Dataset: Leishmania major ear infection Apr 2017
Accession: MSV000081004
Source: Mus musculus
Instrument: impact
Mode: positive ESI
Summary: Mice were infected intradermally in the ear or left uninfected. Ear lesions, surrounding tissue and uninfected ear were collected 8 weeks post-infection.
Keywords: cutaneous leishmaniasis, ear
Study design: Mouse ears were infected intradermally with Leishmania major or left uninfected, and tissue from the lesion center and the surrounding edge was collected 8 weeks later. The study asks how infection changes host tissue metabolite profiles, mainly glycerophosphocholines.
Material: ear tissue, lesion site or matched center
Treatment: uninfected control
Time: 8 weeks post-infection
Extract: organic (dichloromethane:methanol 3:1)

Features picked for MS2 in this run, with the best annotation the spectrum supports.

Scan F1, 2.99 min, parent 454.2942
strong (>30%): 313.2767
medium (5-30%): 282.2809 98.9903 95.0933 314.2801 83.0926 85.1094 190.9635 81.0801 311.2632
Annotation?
LPE 16:0, C21H44NO7P, [M+H]+; lysophosphatidylethanolamine by its class-specific fragments.
Assigned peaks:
- m/z 313.2767 C19H37O3+
- m/z 282.2809 C18H36NO+

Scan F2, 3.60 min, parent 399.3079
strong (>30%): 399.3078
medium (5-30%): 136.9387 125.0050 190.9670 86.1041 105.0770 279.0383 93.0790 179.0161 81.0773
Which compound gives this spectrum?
Unassigned.

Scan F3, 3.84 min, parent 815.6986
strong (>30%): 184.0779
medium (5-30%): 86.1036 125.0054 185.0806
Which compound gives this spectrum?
Likely formula C47H95N2O6P ([M+H]+, ion C47H96N2O6P+).
Assigned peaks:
- m/z 184.0779 C12H10NO+

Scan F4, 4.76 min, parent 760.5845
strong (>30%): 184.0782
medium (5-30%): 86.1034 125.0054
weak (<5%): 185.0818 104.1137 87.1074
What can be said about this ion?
Likely formula C42H82NO8P ([M+H]+, ion C42H83NO8P+). Likely class: Glycerophospholipids.
Assigned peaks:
- m/z 184.0782 C12H10NO+

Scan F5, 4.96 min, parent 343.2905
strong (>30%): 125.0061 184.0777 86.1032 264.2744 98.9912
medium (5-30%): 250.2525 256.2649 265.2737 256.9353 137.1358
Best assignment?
No confident match or formula.

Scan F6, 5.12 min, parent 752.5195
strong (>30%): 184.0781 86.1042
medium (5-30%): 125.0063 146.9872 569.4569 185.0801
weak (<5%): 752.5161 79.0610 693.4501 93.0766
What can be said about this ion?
The ion is C40H76NNaO8P+. Likely class: Glycerophospholipids. Another ion of the same compound would help confirm this.
Assigned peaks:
- m/z 752.5161 C40H76NNaO8P+ precursor
- m/z 184.0781 C12H10NO+

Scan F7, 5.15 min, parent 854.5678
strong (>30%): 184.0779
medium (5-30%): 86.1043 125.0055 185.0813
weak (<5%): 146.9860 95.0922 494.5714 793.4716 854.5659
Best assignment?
Likely formula C50H80NO8P ([M+H]+, ion C50H81NO8P+). Likely class: Glycerophospholipids.
Assigned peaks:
- m/z 854.5659 C50H81NO8P+ precursor
- m/z 184.0779 C12H10NO+
- m/z 146.9860 C4H4O4P+

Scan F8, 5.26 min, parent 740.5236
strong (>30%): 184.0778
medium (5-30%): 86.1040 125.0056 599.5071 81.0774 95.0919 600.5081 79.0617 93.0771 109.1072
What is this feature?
The ion is C41H75NO8P+. Likely class: Glycerophospholipids.
Assigned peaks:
- m/z 599.5071 C39H67O4+
- m/z 184.0778 C12H10NO+

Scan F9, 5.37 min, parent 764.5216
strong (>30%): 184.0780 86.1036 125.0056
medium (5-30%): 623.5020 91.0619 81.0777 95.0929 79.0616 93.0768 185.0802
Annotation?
The ion is C43H75NO8P+. Likely class: Glycerophospholipids.
Assigned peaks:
- m/z 184.0780 C12H10NO+

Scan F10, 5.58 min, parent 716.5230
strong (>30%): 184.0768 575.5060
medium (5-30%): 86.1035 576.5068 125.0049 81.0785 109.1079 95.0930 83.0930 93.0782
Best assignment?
The ion is C39H75NO8P+. Likely class: Glycerophospholipids.
Assigned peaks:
- m/z 575.5060 C37H67O4+
- m/z 184.0768 C12H10NO+

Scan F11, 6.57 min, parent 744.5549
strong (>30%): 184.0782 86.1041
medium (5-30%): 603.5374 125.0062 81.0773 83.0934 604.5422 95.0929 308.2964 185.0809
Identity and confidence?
The ion is C41H79NO8P+. Likely class: Glycerophospholipids.
Assigned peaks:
- m/z 604.5422 C35H75NO4P+
- m/z 603.5374 C39H71O4+
- m/z 308.2964 C20H38NO+
- m/z 184.0782 C12H10NO+

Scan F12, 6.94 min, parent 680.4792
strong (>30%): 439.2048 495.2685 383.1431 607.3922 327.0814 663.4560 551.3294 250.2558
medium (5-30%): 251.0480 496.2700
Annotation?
The ion is C42H67NO4P+. Likely class: Organic phosphoric acids and derivatives.
Assigned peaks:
- m/z 663.4560 C42H64O4P+ loss of NH3
- m/z 607.3922 C38H56O4P+ loss of C4H11N
- m/z 551.3294 C34H48O4P+
- m/z 495.2685 C30H40O4P+
- m/z 439.2048 C26H32O4P+
- m/z 383.1431 C22H24O4P+
- m/z 251.0480 C12H12O4P+
- m/z 250.2558 C17H32N+

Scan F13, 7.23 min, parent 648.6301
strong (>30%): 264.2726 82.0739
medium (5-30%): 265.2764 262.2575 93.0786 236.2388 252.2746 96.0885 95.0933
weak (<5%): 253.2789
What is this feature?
ceramide; Cer 18:1;O2/24:1; C42H81NO3; [M+H]+.
Assigned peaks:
- m/z 236.2388 C16H30N+

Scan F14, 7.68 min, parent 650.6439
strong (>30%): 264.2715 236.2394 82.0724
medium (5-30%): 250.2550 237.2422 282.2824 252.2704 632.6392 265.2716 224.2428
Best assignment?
[M+H]+ of Cer 42:1;O2, C42H83NO3 (rule-based lipid annotation).
Assigned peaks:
- m/z 632.6392 C42H82NO2+ loss of H2O
- m/z 282.2824 C18H36NO+
- m/z 264.2715 C18H34N+
- m/z 252.2704 C17H34N+
- m/z 250.2550 C17H32N+
- m/z 236.2394 C16H30N+

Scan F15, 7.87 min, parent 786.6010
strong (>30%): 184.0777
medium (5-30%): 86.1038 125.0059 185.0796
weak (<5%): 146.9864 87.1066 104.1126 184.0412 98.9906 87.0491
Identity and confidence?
The ion is C44H85NO8P+. Likely class: Glycerophospholipids.
Assigned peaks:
- m/z 184.0777 C12H10NO+
